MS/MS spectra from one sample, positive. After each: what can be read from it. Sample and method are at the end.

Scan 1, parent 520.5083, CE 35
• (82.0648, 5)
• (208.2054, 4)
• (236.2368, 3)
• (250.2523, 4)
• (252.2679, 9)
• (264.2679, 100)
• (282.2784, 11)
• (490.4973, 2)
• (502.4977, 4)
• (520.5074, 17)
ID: Ion formula C34H66NO2+; adduct and structure open. Likely class: Sphingolipids. Eluted at 466 s.
Annotated peaks: 82.0648 = C5H8N+; 252.2679 = C17H34N+; 264.2679 = C18H34N+; 282.2784 = C18H36NO+; 520.5074 = C34H66NO2+ (precursor)

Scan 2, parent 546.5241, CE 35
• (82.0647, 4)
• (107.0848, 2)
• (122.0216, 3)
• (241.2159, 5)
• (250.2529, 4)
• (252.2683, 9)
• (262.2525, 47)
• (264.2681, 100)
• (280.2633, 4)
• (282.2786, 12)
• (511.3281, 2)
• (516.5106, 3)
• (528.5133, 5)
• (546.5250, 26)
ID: Ion formula C36H68NO2+; adduct and structure open. Eluted at 469 s.
Annotated peaks: 241.2159 = C15H29O2+; 250.2529 = C17H32N+; 252.2683 = C17H34N+; 262.2525 = C18H32N+; 264.2681 = C18H34N+; 280.2633 = C18H34NO+; 282.2786 = C18H36NO+; 528.5133 = C36H66NO+ (loss of H2O); 546.5250 = C36H68NO2+ (precursor)

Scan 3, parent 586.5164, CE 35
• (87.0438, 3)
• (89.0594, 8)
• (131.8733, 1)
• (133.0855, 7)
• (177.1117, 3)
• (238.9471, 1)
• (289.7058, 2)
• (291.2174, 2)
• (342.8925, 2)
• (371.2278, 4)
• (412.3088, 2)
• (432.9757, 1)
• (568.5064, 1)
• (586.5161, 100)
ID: [M+Na]+ of Cer 36:2;O2, C36H69NO3. This ion alone may not settle the call. Eluted at 469 s.
Annotated peaks: 87.0438 = C4H7O2+; 568.5064 = C36H67NNaO2+ (loss of H2O); 586.5161 = C36H69NNaO3+ (precursor)

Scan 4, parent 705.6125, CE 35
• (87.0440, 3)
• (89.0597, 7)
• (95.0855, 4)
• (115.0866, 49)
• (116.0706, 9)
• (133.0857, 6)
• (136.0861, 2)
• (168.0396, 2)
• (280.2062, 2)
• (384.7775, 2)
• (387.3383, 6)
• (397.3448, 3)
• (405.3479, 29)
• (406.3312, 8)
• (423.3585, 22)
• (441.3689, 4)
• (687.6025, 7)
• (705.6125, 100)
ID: Ion C43H81N2O5+, likely [M+H]+ of C43H80N2O5; structure open. Eluted at 470 s.
Annotated peaks: 87.0440 = C4H7O2+; 95.0855 = C7H11+; 115.0866 = C5H11N2O+; 116.0706 = C5H10NO2+; 406.3312 = C25H44NO3+; 441.3689 = C25H49N2O4+; 687.6025 = C43H79N2O4+ (loss of H2O); 705.6125 = C43H81N2O5+ (precursor)
Structure candidates for C43H80N2O5 [M+H]+, most likely first: CCCCCCCCC=CCCCCCCCC(=O)OC(CCCCCCCC=CCCCCCCCC)CC(=O)NC(CCCN)C(=O)O (in silico), p=0.19; CCCCCCCCC=CCCCCCCCC(=O)OC(C=CCCCCCCCC)CCCCCCCCC(=O)NC(CCCN)C(=O)O, p=0.06; not listed, p=0.75

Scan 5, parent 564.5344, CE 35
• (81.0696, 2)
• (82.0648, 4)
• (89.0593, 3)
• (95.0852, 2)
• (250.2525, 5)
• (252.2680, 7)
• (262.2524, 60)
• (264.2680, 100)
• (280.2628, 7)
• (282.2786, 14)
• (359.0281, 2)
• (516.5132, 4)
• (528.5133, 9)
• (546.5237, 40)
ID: ceramide; Cer 36:2;O2; C36H69NO3; [M+H]+. Sum composition; the individual chains are not resolved. Eluted at 470 s.
Annotated peaks: 82.0648 = C5H8N+; 250.2525 = C17H32N+; 252.2680 = C17H34N+; 262.2524 = C18H32N+; 264.2680 = C18H34N+; 280.2628 = C18H34NO+; 282.2786 = C18H36NO+; 528.5133 = C36H66NO+ (loss of 2 H2O); 546.5237 = C36H68NO2+ (loss of H2O)

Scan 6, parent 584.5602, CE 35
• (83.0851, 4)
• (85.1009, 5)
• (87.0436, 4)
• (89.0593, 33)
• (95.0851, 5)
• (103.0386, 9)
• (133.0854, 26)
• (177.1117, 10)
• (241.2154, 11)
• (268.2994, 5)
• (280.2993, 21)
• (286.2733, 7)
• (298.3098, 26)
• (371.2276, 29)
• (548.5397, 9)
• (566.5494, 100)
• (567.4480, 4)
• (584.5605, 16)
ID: Ion C36H74NO4+, likely [M+H]+ of C36H73NO4; structure open. Likely class: Sphingolipids. Eluted at 472 s.
Annotated peaks: 83.0851 = C6H11+; 85.1009 = C6H13+; 87.0436 = C4H7O2+; 95.0851 = C7H11+; 103.0386 = C4H7O3+; 241.2154 = C15H29O2+; 268.2994 = C18H38N+; 280.2993 = C19H38N+; 286.2733 = C17H36NO2+; 298.3098 = C19H40NO+; 548.5397 = C36H70NO2+ (loss of 2 H2O); 566.5494 = C36H72NO3+ (loss of H2O); 584.5605 = C36H74NO4+ (precursor)

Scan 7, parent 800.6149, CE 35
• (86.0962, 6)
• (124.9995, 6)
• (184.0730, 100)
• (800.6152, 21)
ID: Ion C45H87NO8P+, likely [M+H]+ of C45H86NO8P; structure open. Likely class: Glycerophospholipids. Eluted at 480 s.
Annotated peaks: 86.0962 = C5H12N+; 124.9995 = C2H6O4P+; 184.0730 = C5H15NO4P+; 800.6152 = C45H87NO8P+ (precursor)

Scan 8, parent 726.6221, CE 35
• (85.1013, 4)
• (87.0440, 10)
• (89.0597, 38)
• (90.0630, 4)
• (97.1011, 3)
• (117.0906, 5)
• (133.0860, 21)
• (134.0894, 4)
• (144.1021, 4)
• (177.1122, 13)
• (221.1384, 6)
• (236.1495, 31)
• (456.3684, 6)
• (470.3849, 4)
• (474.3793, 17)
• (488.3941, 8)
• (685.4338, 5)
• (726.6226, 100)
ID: Ion C43H84NO7+, likely [M+H]+ of C43H83NO7; structure open. Likely class: Glycerolipids. Eluted at 482 s.
Annotated peaks: 85.1013 = C6H13+; 87.0440 = C4H7O2+; 97.1011 = C7H13+; 117.0906 = C6H13O2+; 144.1021 = C7H14NO2+; 236.1495 = C10H22NO5+; 456.3684 = C26H50NO5+; 488.3941 = C27H54NO6+; 726.6226 = C43H84NO7+ (precursor)

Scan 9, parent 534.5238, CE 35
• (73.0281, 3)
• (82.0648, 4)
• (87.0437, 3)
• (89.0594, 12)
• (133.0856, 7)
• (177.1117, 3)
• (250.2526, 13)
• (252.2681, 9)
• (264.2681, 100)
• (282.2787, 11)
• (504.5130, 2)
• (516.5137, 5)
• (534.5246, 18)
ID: Ion formula C35H68NO2+; adduct and structure open. Likely class: Sphingolipids. Eluted at 489 s.
Annotated peaks: 250.2526 = C17H32N+; 252.2681 = C17H34N+; 264.2681 = C18H34N+; 282.2787 = C18H36NO+; 516.5137 = C35H66NO+ (loss of H2O); 534.5246 = C35H68NO2+ (precursor)

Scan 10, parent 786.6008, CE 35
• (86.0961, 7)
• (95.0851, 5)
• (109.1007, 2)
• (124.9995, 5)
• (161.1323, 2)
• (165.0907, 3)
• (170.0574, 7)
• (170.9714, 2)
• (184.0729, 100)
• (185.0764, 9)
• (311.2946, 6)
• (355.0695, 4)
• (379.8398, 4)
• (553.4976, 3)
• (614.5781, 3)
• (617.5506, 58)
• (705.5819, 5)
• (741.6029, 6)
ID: phosphatidylcholine; PC 36:2; C44H84NO8P; [M+H]+. Eluted at 491 s.
Annotated peaks: 86.0961 = C5H12N+; 95.0851 = C7H11+; 124.9995 = C2H6O4P+; 170.0574 = C4H13NO4P+; 184.0729 = C5H15NO4P+; 311.2946 = C20H39O2+

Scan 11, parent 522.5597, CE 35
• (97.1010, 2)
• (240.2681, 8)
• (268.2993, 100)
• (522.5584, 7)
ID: Formula only (level 4): C35H71NO, [M+H]+. Eluted at 493 s.
Annotated peaks: 240.2681 = C16H34N+; 268.2993 = C18H38N+; 522.5584 = C35H72NO+ (precursor)

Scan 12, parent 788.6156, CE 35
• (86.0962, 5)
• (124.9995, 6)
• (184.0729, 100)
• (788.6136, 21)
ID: Ion C44H87NO8P+, likely [M+H]+ of C44H86NO8P; structure open. Likely class: Glycerophospholipids. Eluted at 495 s.
Annotated peaks: 86.0962 = C5H12N+; 124.9995 = C2H6O4P+; 184.0729 = C5H15NO4P+; 788.6136 = C44H87NO8P+ (precursor)

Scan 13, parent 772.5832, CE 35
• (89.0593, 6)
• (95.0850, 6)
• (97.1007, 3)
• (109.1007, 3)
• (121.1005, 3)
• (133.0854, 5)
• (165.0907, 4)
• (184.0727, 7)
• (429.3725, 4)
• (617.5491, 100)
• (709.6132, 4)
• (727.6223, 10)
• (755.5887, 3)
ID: Ion formula C43H83NO8P+; adduct and structure open. Likely class: Glycerophospholipids. Eluted at 496 s.
Annotated peaks: 95.0850 = C7H11+; 184.0727 = C5H15NO4P+; 617.5491 = C40H73O4+ (loss of C3H10NO4P)

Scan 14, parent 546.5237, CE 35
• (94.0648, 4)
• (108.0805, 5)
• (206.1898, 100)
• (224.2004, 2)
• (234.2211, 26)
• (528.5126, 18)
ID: Ion formula C36H68NO2+; adduct and structure open. Likely class: Fatty Acyls. Eluted at 496 s.
Annotated peaks: 94.0648 = C6H8N+; 108.0805 = C7H10N+; 206.1898 = C14H24N+; 234.2211 = C16H28N+; 528.5126 = C36H66NO+ (loss of H2O)

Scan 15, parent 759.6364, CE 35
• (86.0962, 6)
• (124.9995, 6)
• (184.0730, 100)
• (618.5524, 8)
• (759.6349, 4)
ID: [M+H]+ of SM 38:1;O2, C43H87N2O6P. Eluted at 496 s.
Annotated peaks: 86.0962 = C5H12N+; 124.9995 = C2H6O4P+; 184.0730 = C5H15NO4P+; 759.6349 = C43H88N2O6P+ (precursor)

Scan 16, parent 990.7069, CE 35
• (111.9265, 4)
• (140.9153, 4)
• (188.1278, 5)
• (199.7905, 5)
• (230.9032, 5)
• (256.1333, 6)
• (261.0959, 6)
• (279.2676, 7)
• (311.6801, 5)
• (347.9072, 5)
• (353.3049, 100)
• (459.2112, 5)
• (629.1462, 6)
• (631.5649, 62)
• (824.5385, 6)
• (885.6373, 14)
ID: Fragments are those of a digalactosyldiacylglycerol. Mass fits DGDG 19:1_19:1, C53H96O15, as [M+NH4]+. Eluted at 498 s.
Annotated peaks: 188.1278 = C9H18NO3+; 256.1333 = C16H18NO2+; 261.0959 = C11H17O7+; 279.2676 = C19H35O+; 353.3049 = C22H41O3+; 631.5649 = C41H75O4+

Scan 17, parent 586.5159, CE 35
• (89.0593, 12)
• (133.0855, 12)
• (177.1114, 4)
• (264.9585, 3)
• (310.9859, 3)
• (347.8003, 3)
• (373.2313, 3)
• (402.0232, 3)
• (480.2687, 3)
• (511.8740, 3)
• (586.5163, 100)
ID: [M+Na]+ of Cer 36:2;O2, C36H69NO3. This ion alone may not settle the call. Eluted at 499 s.

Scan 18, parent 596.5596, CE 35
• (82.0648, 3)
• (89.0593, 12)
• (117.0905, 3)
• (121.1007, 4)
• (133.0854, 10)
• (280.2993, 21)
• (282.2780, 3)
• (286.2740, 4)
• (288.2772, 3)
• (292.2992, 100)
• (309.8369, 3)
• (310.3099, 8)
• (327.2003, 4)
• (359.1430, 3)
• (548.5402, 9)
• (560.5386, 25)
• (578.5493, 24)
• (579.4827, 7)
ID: Ion C37H74NO4+, likely [M+H]+ of C37H73NO4; structure open. Eluted at 501 s.
Annotated peaks: 280.2993 = C19H38N+; 292.2992 = C20H38N+; 310.3099 = C20H40NO+; 548.5402 = C36H70NO2+ (loss of CH4O2); 560.5386 = C37H70NO2+ (loss of 2 H2O); 578.5493 = C37H72NO3+ (loss of H2O)

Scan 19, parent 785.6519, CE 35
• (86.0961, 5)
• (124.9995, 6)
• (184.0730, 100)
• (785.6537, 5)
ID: [M+H]+ of SM 40:2;O2, C45H89N2O6P. Eluted at 502 s.
Annotated peaks: 86.0961 = C5H12N+; 124.9995 = C2H6O4P+; 184.0730 = C5H15NO4P+; 785.6537 = C45H90N2O6P+ (precursor)

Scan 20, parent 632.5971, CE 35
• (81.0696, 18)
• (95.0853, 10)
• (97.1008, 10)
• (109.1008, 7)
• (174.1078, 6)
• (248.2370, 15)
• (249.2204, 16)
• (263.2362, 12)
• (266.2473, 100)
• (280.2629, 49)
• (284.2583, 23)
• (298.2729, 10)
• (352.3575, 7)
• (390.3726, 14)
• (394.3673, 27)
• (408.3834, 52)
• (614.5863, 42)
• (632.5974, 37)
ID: Ion C41H78NO3+, likely [M+H-H2O]+ of C41H79NO4; structure open. Eluted at 507 s.
Annotated peaks: 81.0696 = C6H9+; 95.0853 = C7H11+; 97.1008 = C7H13+; 109.1008 = C8H13+; 248.2370 = C17H30N+; 249.2204 = C17H29O+; 263.2362 = C18H31O+; 266.2473 = C17H32NO+; 280.2629 = C18H34NO+; 284.2583 = C17H34NO2+; 298.2729 = C18H36NO2+; 352.3575 = C23H46NO+; 390.3726 = C26H48NO+; 394.3673 = C25H48NO2+; 408.3834 = C26H50NO2+; 614.5863 = C41H76NO2+ (loss of H2O); 632.5974 = C41H78NO3+ (precursor)

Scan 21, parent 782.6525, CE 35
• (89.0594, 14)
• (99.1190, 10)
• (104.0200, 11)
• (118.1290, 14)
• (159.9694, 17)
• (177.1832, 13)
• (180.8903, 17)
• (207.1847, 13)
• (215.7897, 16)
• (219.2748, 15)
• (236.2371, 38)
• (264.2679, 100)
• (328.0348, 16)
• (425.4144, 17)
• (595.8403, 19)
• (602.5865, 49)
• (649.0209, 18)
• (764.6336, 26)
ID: HexCer 40:2;O2, C46H87NO8, [M+H]+; hexosylceramide by its class-specific fragments. Only the total of carbons and double bonds is known. Eluted at 511 s.
Annotated peaks: 236.2371 = C16H30N+; 264.2679 = C18H34N+; 425.4144 = C31H53+; 602.5865 = C40H76NO2+ (loss of C6H12O6)

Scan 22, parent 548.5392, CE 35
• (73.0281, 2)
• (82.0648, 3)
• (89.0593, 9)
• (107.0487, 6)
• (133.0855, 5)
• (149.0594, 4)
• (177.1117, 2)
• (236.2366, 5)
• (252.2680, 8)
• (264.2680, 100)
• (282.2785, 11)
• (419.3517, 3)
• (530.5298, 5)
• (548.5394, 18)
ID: Ion formula C36H70NO2+; adduct and structure open. Likely class: Sphingolipids. Eluted at 513 s.
Annotated peaks: 107.0487 = C7H7O+; 236.2366 = C16H30N+; 252.2680 = C17H34N+; 264.2680 = C18H34N+; 282.2785 = C18H36NO+; 530.5298 = C36H68NO+ (loss of H2O); 548.5394 = C36H70NO2+ (precursor)

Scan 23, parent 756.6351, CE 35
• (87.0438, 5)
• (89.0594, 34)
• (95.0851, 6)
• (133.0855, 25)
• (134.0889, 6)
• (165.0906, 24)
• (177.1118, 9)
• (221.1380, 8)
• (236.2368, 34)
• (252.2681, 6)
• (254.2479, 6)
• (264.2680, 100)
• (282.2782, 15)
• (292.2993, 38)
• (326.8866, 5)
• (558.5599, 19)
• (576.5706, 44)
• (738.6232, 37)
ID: Level 3: HexCer 38:1;O2 | C44H85NO8 | [M+H]+. Eluted at 514 s.
Annotated peaks: 87.0438 = C4H7O2+; 95.0851 = C7H11+; 165.0906 = C10H13O2+; 236.2368 = C16H30N+; 252.2681 = C17H34N+; 254.2479 = C16H32NO+; 264.2680 = C18H34N+; 282.2782 = C18H36NO+; 292.2993 = C20H38N+; 558.5599 = C38H72NO+ (loss of C6H14O7); 576.5706 = C38H74NO2+ (loss of C6H12O6); 738.6232 = C44H84NO7+ (loss of H2O)

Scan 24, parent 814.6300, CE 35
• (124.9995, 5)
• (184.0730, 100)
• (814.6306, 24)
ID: Ion C46H89NO8P+, likely [M+H]+ of C46H88NO8P; structure open. Eluted at 515 s.
Annotated peaks: 124.9995 = C2H6O4P+; 184.0730 = C5H15NO4P+; 814.6306 = C46H89NO8P+ (precursor)

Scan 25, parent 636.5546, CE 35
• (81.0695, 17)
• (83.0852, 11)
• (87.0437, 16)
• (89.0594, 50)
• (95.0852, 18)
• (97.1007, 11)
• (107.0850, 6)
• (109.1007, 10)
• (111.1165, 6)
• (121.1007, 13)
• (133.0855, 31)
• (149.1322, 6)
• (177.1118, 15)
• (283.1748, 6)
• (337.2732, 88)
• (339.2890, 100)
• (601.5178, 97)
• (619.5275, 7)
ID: Ion C39H74NO5+, likely [M+NH4]+ of C39H70O5; structure open. Likely class: Glycerolipids. Eluted at 515 s.
Annotated peaks: 81.0695 = C6H9+; 83.0852 = C6H11+; 87.0437 = C4H7O2+; 95.0852 = C7H11+; 97.1007 = C7H13+; 107.0850 = C8H11+; 109.1007 = C8H13+; 111.1165 = C8H15+; 121.1007 = C9H13+; 149.1322 = C11H17+; 337.2732 = C21H37O3+; 339.2890 = C21H39O3+; 601.5178 = C39H69O4+ (loss of H2O + NH3); 619.5275 = C39H71O5+ (loss of NH3)

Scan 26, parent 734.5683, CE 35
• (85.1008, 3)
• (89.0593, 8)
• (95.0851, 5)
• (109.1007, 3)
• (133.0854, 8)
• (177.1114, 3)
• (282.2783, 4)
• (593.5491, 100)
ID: Ion formula C40H81NO8P+; adduct and structure open. Eluted at 517 s.
Annotated peaks: 95.0851 = C7H11+; 593.5491 = C38H73O4+ (loss of C2H8NO4P)

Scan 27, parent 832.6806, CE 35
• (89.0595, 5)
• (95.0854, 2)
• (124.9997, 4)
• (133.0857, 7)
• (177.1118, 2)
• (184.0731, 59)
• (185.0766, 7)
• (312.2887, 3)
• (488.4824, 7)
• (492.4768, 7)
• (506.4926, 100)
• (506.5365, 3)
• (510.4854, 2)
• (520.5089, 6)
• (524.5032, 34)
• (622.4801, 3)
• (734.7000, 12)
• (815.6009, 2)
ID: PC 39:0, C47H94NO8P, [M+H]+; phosphatidylcholine by its class-specific fragments. Only the total of carbons and double bonds is known. Eluted at 517 s.
Annotated peaks: 184.0731 = C5H15NO4P+; 488.4824 = C33H62NO+; 492.4768 = C32H62NO2+; 506.4926 = C33H64NO2+; 520.5089 = C34H66NO2+; 524.5032 = C33H66NO3+; 734.7000 = C47H92NO4+ (loss of H3PO4)

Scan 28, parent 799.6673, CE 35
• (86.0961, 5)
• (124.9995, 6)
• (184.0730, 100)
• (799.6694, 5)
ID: sphingomyelin; SM 41:2;O2; C46H91N2O6P; [M+H]+. Eluted at 518 s.
Annotated peaks: 86.0961 = C5H12N+; 124.9995 = C2H6O4P+; 184.0730 = C5H15NO4P+; 799.6694 = C46H92N2O6P+ (precursor)

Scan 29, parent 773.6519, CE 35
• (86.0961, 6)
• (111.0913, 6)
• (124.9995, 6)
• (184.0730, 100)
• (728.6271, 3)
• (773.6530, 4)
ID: [M+H]+ of SM 39:1;O2, C44H89N2O6P (rule-based lipid annotation). Only the total of carbons and double bonds is known. Eluted at 518 s.
Annotated peaks: 86.0961 = C5H12N+; 111.0913 = C6H11N2+; 124.9995 = C2H6O4P+; 184.0730 = C5H15NO4P+; 773.6530 = C44H90N2O6P+ (precursor)

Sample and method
Source: Homo sapiens
Instrument: Obitrap ID-X Tribrid
This injection: material: tibial bone; method: reversed-phase C18, positive ESI, lipidomics; time: 219 days post-mortem; clinical group: deceased body donor; decomposition stage: Skeletonised
Project: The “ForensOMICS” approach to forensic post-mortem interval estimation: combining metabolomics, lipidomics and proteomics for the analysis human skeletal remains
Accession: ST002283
